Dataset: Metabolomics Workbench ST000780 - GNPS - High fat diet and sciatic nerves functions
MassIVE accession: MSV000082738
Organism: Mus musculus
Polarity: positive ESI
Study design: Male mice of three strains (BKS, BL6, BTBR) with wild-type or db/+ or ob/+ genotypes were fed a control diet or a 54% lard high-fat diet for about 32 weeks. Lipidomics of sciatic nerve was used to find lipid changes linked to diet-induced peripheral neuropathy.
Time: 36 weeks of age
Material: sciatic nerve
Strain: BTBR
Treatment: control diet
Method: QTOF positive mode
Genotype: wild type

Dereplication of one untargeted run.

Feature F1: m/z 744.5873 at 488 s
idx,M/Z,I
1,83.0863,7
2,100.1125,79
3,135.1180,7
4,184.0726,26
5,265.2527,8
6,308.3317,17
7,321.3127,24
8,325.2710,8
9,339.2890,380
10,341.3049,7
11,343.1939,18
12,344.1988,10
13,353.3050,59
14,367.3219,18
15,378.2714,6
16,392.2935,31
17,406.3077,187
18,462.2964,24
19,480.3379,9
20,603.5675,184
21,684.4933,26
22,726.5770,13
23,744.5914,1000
The ion is C42H83NO7P+. Class: Glycerophospholipids. Confidence 0.99.
Assigned peaks: m/z 100.1125 C6H14N+; m/z 184.0726 C5H15NO4P+; m/z 308.3317 C21H42N+; m/z 339.2890 C21H39O3+; m/z 353.3050 C22H41O3+; m/z 367.3219 C23H43O3+; m/z 406.3077 C21H45NO4P+; m/z 462.2964 C23H45NO6P+; m/z 744.5914 C42H83NO7P+ precursor

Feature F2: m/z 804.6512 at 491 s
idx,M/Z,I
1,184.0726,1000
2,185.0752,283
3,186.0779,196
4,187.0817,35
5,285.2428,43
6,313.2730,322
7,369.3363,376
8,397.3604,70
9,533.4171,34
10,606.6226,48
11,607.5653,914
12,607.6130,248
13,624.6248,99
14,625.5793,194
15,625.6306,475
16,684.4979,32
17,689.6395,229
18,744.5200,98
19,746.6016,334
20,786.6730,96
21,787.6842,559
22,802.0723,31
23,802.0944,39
[M+NH4]+ of MGDG 16:0_20:0, C45H86O10 (rule-based lipid annotation).
Assigned peaks: m/z 285.2428 C17H33O3+; m/z 313.2730 C19H37O3+; m/z 369.3363 C23H45O3+; m/z 606.6226 C40H80NO2+; m/z 607.5653 C39H75O4+; m/z 625.5793 C39H77O5+; m/z 625.6306 C44H81O+

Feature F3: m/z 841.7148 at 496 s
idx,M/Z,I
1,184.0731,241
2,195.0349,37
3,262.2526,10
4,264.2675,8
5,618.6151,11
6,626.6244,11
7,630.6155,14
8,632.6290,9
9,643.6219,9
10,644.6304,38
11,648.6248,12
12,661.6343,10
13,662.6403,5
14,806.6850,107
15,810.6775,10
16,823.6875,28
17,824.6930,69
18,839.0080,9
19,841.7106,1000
sphingomyelin; SM 44:2;O2; C49H97N2O6P; [M+H]+.
Assigned peaks: m/z 184.0731 C5H15NO4P+; m/z 262.2526 C18H32N+; m/z 626.6244 C43H80NO+; m/z 661.6343 C47H81O+; m/z 806.6850 C49H93NO5P+; m/z 823.6875 C49H94NO6P+•; m/z 824.6930 C49H95NO6P+; m/z 841.7106 C49H98N2O6P+ precursor

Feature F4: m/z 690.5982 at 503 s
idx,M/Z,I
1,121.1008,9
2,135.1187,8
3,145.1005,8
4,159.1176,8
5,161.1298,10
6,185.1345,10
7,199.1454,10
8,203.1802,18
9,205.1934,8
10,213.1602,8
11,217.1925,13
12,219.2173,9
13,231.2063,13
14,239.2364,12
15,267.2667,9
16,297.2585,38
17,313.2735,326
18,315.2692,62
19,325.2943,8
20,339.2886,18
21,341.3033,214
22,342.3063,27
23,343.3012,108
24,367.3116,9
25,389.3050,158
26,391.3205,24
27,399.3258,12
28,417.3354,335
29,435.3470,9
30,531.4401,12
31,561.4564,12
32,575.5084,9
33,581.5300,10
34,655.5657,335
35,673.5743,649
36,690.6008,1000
diacylglycerol; DG 40:4; C43H76O5; [M+NH4]+.
Assigned peaks: m/z 297.2585 C22H33+; m/z 313.2735 C19H37O3+; m/z 315.2692 C22H35O+; m/z 343.3012 C24H39O+; m/z 389.3050 C25H41O3+; m/z 417.3354 C27H45O3+; m/z 655.5657 C43H75O4+; m/z 673.5743 C43H77O5+; m/z 690.6008 C43H80NO5+ precursor

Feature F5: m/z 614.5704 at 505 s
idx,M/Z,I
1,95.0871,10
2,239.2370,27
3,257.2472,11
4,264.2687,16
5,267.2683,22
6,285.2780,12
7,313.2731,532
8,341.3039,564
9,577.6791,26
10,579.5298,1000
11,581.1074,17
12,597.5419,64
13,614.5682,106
[M+NH4]+ of DG 16:0_18:0, C37H72O5; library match, given at the level the spectrum supports. Class: diacylglycerol.
Assigned peaks: m/z 239.2370 C16H31O+; m/z 257.2472 C16H33O2+; m/z 267.2683 C18H35O+; m/z 285.2780 C18H37O2+; m/z 313.2731 C19H37O3+; m/z 341.3039 C21H41O3+; m/z 614.5682 C37H76NO5+ precursor
